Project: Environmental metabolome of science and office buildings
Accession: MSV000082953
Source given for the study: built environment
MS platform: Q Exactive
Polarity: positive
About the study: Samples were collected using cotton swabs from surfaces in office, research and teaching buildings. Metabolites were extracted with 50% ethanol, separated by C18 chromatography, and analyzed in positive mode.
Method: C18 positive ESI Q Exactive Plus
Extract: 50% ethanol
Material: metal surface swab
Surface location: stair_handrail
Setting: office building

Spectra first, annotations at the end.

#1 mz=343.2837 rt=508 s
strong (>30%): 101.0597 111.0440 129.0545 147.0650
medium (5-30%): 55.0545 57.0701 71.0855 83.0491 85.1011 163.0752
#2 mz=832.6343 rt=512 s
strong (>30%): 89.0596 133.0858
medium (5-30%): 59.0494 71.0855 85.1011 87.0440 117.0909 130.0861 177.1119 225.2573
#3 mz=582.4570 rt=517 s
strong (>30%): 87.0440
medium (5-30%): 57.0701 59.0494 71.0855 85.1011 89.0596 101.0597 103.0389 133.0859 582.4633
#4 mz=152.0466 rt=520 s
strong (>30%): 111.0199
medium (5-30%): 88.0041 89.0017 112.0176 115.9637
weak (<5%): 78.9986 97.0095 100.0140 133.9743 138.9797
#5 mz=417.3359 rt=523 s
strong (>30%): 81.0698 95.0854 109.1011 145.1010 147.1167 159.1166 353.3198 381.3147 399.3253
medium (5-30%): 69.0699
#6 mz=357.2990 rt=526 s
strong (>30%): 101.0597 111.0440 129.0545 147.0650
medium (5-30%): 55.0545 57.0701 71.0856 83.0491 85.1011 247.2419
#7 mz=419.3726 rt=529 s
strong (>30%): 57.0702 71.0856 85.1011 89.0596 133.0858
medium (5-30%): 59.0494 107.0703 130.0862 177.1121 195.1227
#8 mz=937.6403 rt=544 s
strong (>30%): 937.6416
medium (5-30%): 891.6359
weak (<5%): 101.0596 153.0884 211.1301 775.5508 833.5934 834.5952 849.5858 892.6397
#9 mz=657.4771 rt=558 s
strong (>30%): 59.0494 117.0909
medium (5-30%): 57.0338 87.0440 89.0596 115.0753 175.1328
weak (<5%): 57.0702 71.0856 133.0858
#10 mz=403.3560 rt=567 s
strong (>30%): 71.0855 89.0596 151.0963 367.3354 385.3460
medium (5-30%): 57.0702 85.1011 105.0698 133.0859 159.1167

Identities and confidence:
1 (343.2837): Ion C20H39O4+, likely [M+H]+ of C20H38O4; structure open. Class: Fatty Acyls.
Possible structures for C20H38O4 [M+H]+ (probability): 6-oxo-6-tetradecoxyhexanoic acid, CCCCCCCCCCCCCCOC(=O)CCCCC(=O)O, p=0.45; 6-(12-methyltridecoxy)-6-oxohexanoic acid, CC(C)CCCCCCCCCCCOC(=O)CCCCC(=O)O, p=0.05; other, p=0.50
Peak formulas, by exact mass: m/z 55.0545 C4H7+; m/z 57.0701 C4H9+; m/z 71.0855 C5H11+; m/z 83.0491 C5H7O+; m/z 85.1011 C6H13+; m/z 101.0597 C5H9O2+; m/z 111.0440 C6H7O2+; m/z 129.0545 C6H9O3+; m/z 147.0650 C6H11O4+ (loss of C14H28)
2 (832.6343): Ion C42H90NO14+, likely [M+NH4]+ of C42H86O14; structure open. Class: Organooxygen compounds.
Possible structures for C42H86O14 [M+NH4]+ (probability): CCCCCCCCCCCCCCCCOCCOCCOCCOCCOCCOCCOCCOCCOCCOCCOCCOCCOCCO, p=0.30; other, p=0.70
Peak formulas, by exact mass: m/z 59.0494 C3H7O+; m/z 71.0855 C5H11+; m/z 85.1011 C6H13+; m/z 87.0440 C4H7O2+; m/z 89.0596 C4H9O2+; m/z 117.0909 C6H13O2+; m/z 133.0858 C6H13O3+; m/z 177.1119 C8H17O4+; m/z 225.2573 C16H33+
3 (582.4570): Ion C30H64NO9+, likely [M+NH4]+ of C30H60O9; structure open.
Possible structures for C30H60O9 [M+NH4]+ (probability): CCCCCCCCCCCCCCOCCOCCOCCOCCOCCOCCOCCOC(C)=O (in silico), p=0.17; other, p=0.83
Peak formulas, by exact mass: m/z 57.0701 C4H9+; m/z 59.0494 C3H7O+; m/z 71.0855 C5H11+; m/z 85.1011 C6H13+; m/z 87.0440 C4H7O2+; m/z 89.0596 C4H9O2+; m/z 101.0597 C5H9O2+; m/z 103.0389 C4H7O3+; m/z 133.0859 C6H13O3+; m/z 582.4633 C30H64NO9+ precursor
4 (152.0466): No annotation.
5 (417.3359): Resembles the [M+H-H2O]+ spectrum of Deoxycholic acid (CC(CCC(=O)O)C1CCC2C3CCC4CC(O)CCC4(C)C3CC(O)C12C, m/z 375.2894); the precursor differs by +C3H6. That gives C27H45O3+. Treat the relationship as a lead only.
Peak formulas, by exact mass: m/z 69.0699 C5H9+; m/z 81.0698 C6H9+; m/z 95.0854 C7H11+; m/z 109.1011 C8H13+; m/z 145.1010 C11H13+; m/z 147.1167 C11H15+; m/z 159.1166 C12H15+; m/z 353.3198 C26H41+ (loss of CH2O2 + H2O); m/z 381.3147 C27H41O+ (loss of 2 H2O); m/z 399.3253 C27H43O2+ (loss of H2O)
6 (357.2990): Ion C21H41O4+, likely [M+H]+ of C21H40O4; structure open.
Peak formulas, by exact mass: m/z 55.0545 C4H7+; m/z 57.0701 C4H9+; m/z 71.0856 C5H11+; m/z 83.0491 C5H7O+; m/z 85.1011 C6H13+; m/z 101.0597 C5H9O2+; m/z 111.0440 C6H7O2+; m/z 129.0545 C6H9O3+; m/z 147.0650 C6H11O4+; m/z 247.2419 C18H31+ (loss of C3H10O4)
7 (419.3726): Ion C24H51O5+, likely [M+H]+ of C24H50O5; structure open.
Possible structures for C24H50O5 [M+H]+ (probability): 2-[2-[2-(2-hexadecoxyethoxy)ethoxy]ethoxy]ethanol, CCCCCCCCCCCCCCCCOCCOCCOCCOCCO, p=0.49; other, p=0.51
Peak formulas, by exact mass: m/z 57.0702 C4H9+; m/z 59.0494 C3H7O+; m/z 71.0856 C5H11+; m/z 85.1011 C6H13+; m/z 107.0703 C4H11O3+; m/z 195.1227 C8H19O5+
8 (937.6403): Unknown.
9 (657.4771): PPG (11), CC(O)COC(C)COC(C)COC(C)COC(C)COC(C)COC(C)COC(C)COC(C)COC(C)COC(C)CO or a close isomer (C33H68O12, [M+H]+). Class: Organooxygen compounds.
Possible structures for C33H68O12 [M+H]+ (probability): PPG (11), CC(O)COC(C)COC(C)COC(C)COC(C)COC(C)COC(C)COC(C)COC(C)COC(C)COC(C)CO, p=0.45; other, p=0.55
Peak formulas, by exact mass: m/z 57.0338 C3H5O+; m/z 57.0702 C4H9+; m/z 59.0494 C3H7O+; m/z 71.0856 C5H11+; m/z 87.0440 C4H7O2+; m/z 89.0596 C4H9O2+; m/z 115.0753 C6H11O2+; m/z 117.0909 C6H13O2+; m/z 133.0858 C6H13O3+; m/z 175.1328 C9H19O3+
10 (403.3560): Ion C27H47O2+, likely [M+H]+ of C27H46O2; structure open.
Possible structures for C27H46O2 [M+H]+ (probability): 4beta-hydroxy-cholesterol (LMST01010014), CC(C)CCCC(C)C1CCC2C3CC=C4C(O)C(O)CCC4(C)C3CCC12C, p=0.09; 7alpha-Hydroxycholesterol, CC(C)CCCC(C)C1CCC2C3C(O)C=C4CC(O)CCC4(C)C3CCC12C, p=0.05; CC(C)CCCC(C)C1CCC2C3CC4OC45CC(O)CCC5(C)C3CCC12C, p=0.04; other, p=0.82
Peak formulas, by exact mass: m/z 57.0702 C4H9+; m/z 71.0855 C5H11+; m/z 85.1011 C6H13+; m/z 105.0698 C8H9+; m/z 159.1167 C12H15+; m/z 367.3354 C27H43+ (loss of 2 H2O); m/z 385.3460 C27H45O+ (loss of H2O)
